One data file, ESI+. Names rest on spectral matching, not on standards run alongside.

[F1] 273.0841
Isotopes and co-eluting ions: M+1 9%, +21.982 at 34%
110.0350 (7, C4H4N3O+), 119.0354 (6, C5H3N4+), 137.0458 (100, C5H5N4O+)
Which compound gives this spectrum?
Ion formula C10H9N8O2+; adduct and structure open. Class: Imidazopyrimidines. Confidence 0.98. RT = 297 s CE 57.

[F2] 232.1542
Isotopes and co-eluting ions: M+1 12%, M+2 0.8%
60.0810 (8, C3H10N+), 85.0284 (100, C4H5O2+), 173.0808 (12, C8H13O4+), 232.1542 (54, C11H22NO4+ (precursor))
Annotation?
CAR 4:0, C11H22NO4, [M]+ (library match). RT = 342 s CE 57.

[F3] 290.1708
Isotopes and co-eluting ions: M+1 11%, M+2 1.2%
55.0545 (12, C4H7+), 56.0497 (11, C3H6N+), 60.0445 (14, C2H6NO+), 72.0808 (47, C4H10N+), 74.0601 (15, C3H8NO+), 86.0965 (27, C5H12N+), 87.0549 (5, C3H7N2O+), 101.0708 (8, C4H9N2O+), 128.1072 (13, C7H14NO+), 159.1129 (7, C7H15N2O2+), 173.1285 (100, C8H17N2O2+), 187.1068 (6, C8H15N2O3+), 201.1236 (53, C9H17N2O3+)
Best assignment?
Likely formula C12H23N3O5 ([M+H]+, ion C12H24N3O5+). Confidence 0.98. RT = 348 s CE 57.
Candidates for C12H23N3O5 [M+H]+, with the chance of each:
Ser-Ile-Ala, CCC(C)C(NC(=O)C(N)CO)C(=O)NC(C)C(=O)O, p=7%
Leu-Ser-Ala, CC(C)CC(N)C(=O)NC(CO)C(=O)NC(C)C(=O)O, p=5%
Ser-Leu-Ala, CC(C)CC(NC(=O)C(N)CO)C(=O)NC(C)C(=O)O, p=5%
none of these, p=83%

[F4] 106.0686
58.0653 (22, C3H8N+), 59.0686 (5), 60.0810 (100, C3H10N+), 61.0108 (7, C2H5S+), 61.0843 (43), 62.0813 (8), 62.0877 (17), 64.9272 (13), 70.0650 (14, C4H8N+), 88.0215 (5), 88.0759 (18), 89.0419 (17, C4H9S+)
Best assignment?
Likely formula C4H11NS ([M+H]+, ion C4H12NS+). Confidence 0.90. RT = 306 s CE 57.
Candidates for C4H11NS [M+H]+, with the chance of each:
3-(Methylthio)propylamine, CSCCCN, p=49%
none of these, p=51%

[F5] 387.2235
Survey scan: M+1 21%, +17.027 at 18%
55.0544 (16, C4H7+), 72.0808 (100, C4H10N+), 175.1073 (17, C7H15N2O3+), 199.1436 (6, C10H19N2O2+), 213.1236 (27, C10H17N2O3+), 281.7874 (4), 284.1978 (5, C14H26N3O3+), 312.1923 (8, C15H26N3O4+)
What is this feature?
Likely formula C17H30N4O6 ([M+H]+, ion C17H31N4O6+). Confidence 0.99. RT = 341 s CE 57.
Candidates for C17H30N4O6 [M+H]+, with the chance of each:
CC(=O)NC(C)C(=O)NC(C(=O)NC(C(=O)NCC(=O)O)C(C)C)C(C)C (in silico), p=14%
none of these, p=86%

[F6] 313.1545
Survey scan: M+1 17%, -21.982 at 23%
65.0387 (6), 91.0543 (52, C7H7+), 103.0542 (25, C8H7+), 120.0808 (100, C8H10N+), 149.0234 (13), 166.0864 (5, C9H12NO2+), 313.1539 (6, C18H21N2O3+ (precursor))
What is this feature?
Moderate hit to Phe-Phe, NC(Cc1ccccc1)C(=O)NC(Cc1ccccc1)C(=O)O; C18H20N2O3 as [M+H]+. The formula is firmer than the structure. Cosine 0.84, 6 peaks. RT = 348 s CE 57.

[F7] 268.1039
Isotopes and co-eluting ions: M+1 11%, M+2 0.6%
119.0352 (7, C5H3N4+), 136.0617 (100, C5H6N5+), 268.1039 (33, C10H14N5O4+ (precursor))
Best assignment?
Ion formula C10H14N5O4+; adduct and structure open. Confidence 1.00. RT = 298 s CE 57.

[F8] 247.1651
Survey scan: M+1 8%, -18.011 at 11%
56.0497 (15, C3H6N+), 74.0602 (22, C3H8NO+), 86.0965 (100, C5H12N+), 116.0708 (20, C5H10NO2+), 134.0813 (69, C5H12NO3+), 144.0655 (8, C6H10NO3+), 229.1545 (12, C11H21N2O3+), 247.1650 (14, C11H23N2O4+ (precursor))
What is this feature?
Likely formula C11H22N2O4 ([M+H]+, ion C11H23N2O4+). Confidence 1.00. RT = 298 s CE 57.
Candidates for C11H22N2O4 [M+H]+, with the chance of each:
CCC(C)C(N)C(=O)NC(C(=O)OC)C(C)O (in silico), p=10%
none of these, p=90%

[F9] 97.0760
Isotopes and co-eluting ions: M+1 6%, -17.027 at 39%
55.9454 (1), 56.0497 (17, C3H6N+), 69.0447 (2, C3H5N2+), 97.0760 (100, C5H9N2+ (precursor))
What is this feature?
Ion formula C5H9N2+; adduct and structure open. Confidence 1.00. RT = 287 s CE 57.

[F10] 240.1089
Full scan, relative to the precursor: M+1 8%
104.0705 (38, C4H10NO2+), 110.0350 (9, C4H4N3O+), 119.0354 (10, C5H3N4+), 137.0459 (100, C5H5N4O+), 167.1002 (4), 216.9779 (10), 221.7634 (5)
What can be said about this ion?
Likely formula C9H13N5O3 ([M+H]+, ion C9H14N5O3+). Class: Imidazopyrimidines. Confidence 0.91. RT = 298 s CE 57.

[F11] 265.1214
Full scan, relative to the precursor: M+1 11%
56.0497 (100, C3H6N+), 57.0337 (4, C3H5O+), 61.0108 (77, C2H5S+), 65.9329 (4), 74.0601 (27, C3H8NO+), 104.0528 (92, C4H10NS+), 116.0710 (27, C5H10NO2+), 134.0813 (70, C5H12NO3+), 144.0652 (8, C6H10NO3+), 247.1115 (15, C10H19N2O3S+), 265.1208 (21, C10H21N2O4S+ (precursor))
What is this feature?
Likely formula C10H20N2O4S ([M+H]+, ion C10H21N2O4S+). Class: Carboxylic acids and derivatives. Confidence 0.98. RT = 305 s CE 57.
Candidates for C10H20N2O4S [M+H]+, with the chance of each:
COC(=O)C(NC(=O)C(N)CCSC)C(C)O (in silico), p=16%
none of these, p=84%

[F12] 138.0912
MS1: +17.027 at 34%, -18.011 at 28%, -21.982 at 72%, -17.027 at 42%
91.0171 (14), 103.0543 (16, C8H7+), 109.0519 (31, C6H7NO+•), 110.0599 (35, C6H8NO+), 121.0648 (44, C8H9O+), 138.0914 (100, C8H12NO+ (precursor))
Annotation?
Ion formula C8H12NO+; adduct and structure open. Confidence 1.00. RT = 322 s CE 57.

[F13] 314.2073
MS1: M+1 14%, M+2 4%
70.0652 (100, C4H8N+), 86.0966 (9, C5H12N+), 91.0542 (8, C7H7+), 92.0579 (4), 183.1494 (6, C10H19N2O+), 201.1233 (44, C9H17N2O3+), 211.1445 (12, C11H19N2O2+), 314.2076 (21, C15H28N3O4+ (precursor))
Which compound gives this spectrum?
Likely formula C15H27N3O4 ([M+H]+, ion C15H28N3O4+). Confidence 0.99. RT = 301 s CE 57.

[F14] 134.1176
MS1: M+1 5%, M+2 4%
56.0497 (8, C3H6N+), 58.0653 (5, C3H8N+), 74.0601 (9, C3H8NO+), 86.0964 (100, C5H12N+), 134.1176 (36, C6H16NO2+ (precursor))
What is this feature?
Ion formula C6H16NO2+; adduct and structure open. Confidence 1.00. RT = 302 s CE 57.

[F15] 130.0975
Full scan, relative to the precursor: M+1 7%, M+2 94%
57.0701 (13, C4H9+), 70.0652 (100, C4H8N+), 71.0493 (6, C4H7O+), 74.0964 (10, C4H12N+), 84.0809 (13), 112.0869 (10, C5H10N3+), 112.1126 (5), 130.0969 (6, C5H12N3O+ (precursor))
What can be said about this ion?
Likely formula C5H11N3O ([M+H]+, ion C5H12N3O+). Confidence 0.85. RT = 344 s CE 57.
Candidates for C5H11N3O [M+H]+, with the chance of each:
4-guanidinobutanal, N=C(N)NCCCC=O, p=30%
2-hydroxypyrrolidine-1-carboximidamide, N=C(N)N1CCCC1O, p=15%
none of these, p=55%

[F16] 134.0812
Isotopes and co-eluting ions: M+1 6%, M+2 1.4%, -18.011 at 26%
56.0497 (83, C3H6N+), 57.0337 (8, C3H5O+), 60.0445 (8, C2H6NO+), 74.0601 (100, C3H8NO+), 102.0550 (14, C4H8NO2+), 116.0706 (26, C5H10NO2+)
Identity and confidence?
Likely formula C5H11NO3 ([M+H]+, ion C5H12NO3+). Class: Carboxylic acids and derivatives. Confidence 0.96. RT = 292 s CE 57.
Candidates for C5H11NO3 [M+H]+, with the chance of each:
methyl (2S)-2-amino-4-hydroxybutanoate, COC(=O)C(N)CCO (in silico), p=13%
methyl (2S,3S)-2-amino-3-hydroxybutanoate, COC(=O)C(N)C(C)O, p=5%
none of these, p=82%

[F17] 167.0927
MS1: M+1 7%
54.0341 (16, C3H4N+), 81.0447 (100, C4H5N2+), 122.0713 (38, C6H8N3+), 139.0978 (46, C6H11N4+), 167.0927 (86, C7H11N4O+ (precursor))
What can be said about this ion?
Ion formula C7H11N4O+; adduct and structure open. Class: Diazines. Confidence 0.99. RT = 298 s CE 57.

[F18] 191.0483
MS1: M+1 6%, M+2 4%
58.9951 (14, C2H3S+), 76.0215 (8, C2H6NS+), 76.0393 (7, C2H6NO2+), 88.0215 (100, C3H6NS+), 174.0219 (5, C6H8NO3S+), 191.0482 (13, C6H11N2O3S+ (precursor))
Annotation?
Likely formula C6H10N2O3S ([M+H]+, ion C6H11N2O3S+). Class: Carboxylic acids and derivatives. Confidence 1.00. RT = 324 s CE 57.
Candidates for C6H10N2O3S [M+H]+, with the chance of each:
2-[[(4R)-1,3-thiazolidine-4-carbonyl]amino]acetic acid, O=C(O)CNC(=O)C1CSCN1 (in silico), p=19%
none of these, p=81%

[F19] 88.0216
57.9874 (2), 58.9952 (51, C2H3S+), 61.0108 (15, C2H5S+), 70.0651 (12), 88.0216 (100, C3H6NS+ (precursor))
Identity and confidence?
Ion formula C3H6NS+; adduct and structure open. Possibly formed in the source. Confidence 1.00. RT = 325 s CE 57.

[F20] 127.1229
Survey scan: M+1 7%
58.0653 (12, C3H8N+), 84.0808 (100, C5H10N+), 127.1228 (6, C7H15N2+ (precursor))
Which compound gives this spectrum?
Likely formula C7H14N2 ([M+H]+, ion C7H15N2+). Confidence 0.72. RT = 347 s CE 57.

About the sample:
Sample origin: Homo sapiens
Acquired on: Thermo Q Exactive HF hybrid Orbitrap
Material: A549 cells
Treatment: mock infection (DMEM only)
Time: 4 days
Strain: A549
This injection: genotype: Human
Project: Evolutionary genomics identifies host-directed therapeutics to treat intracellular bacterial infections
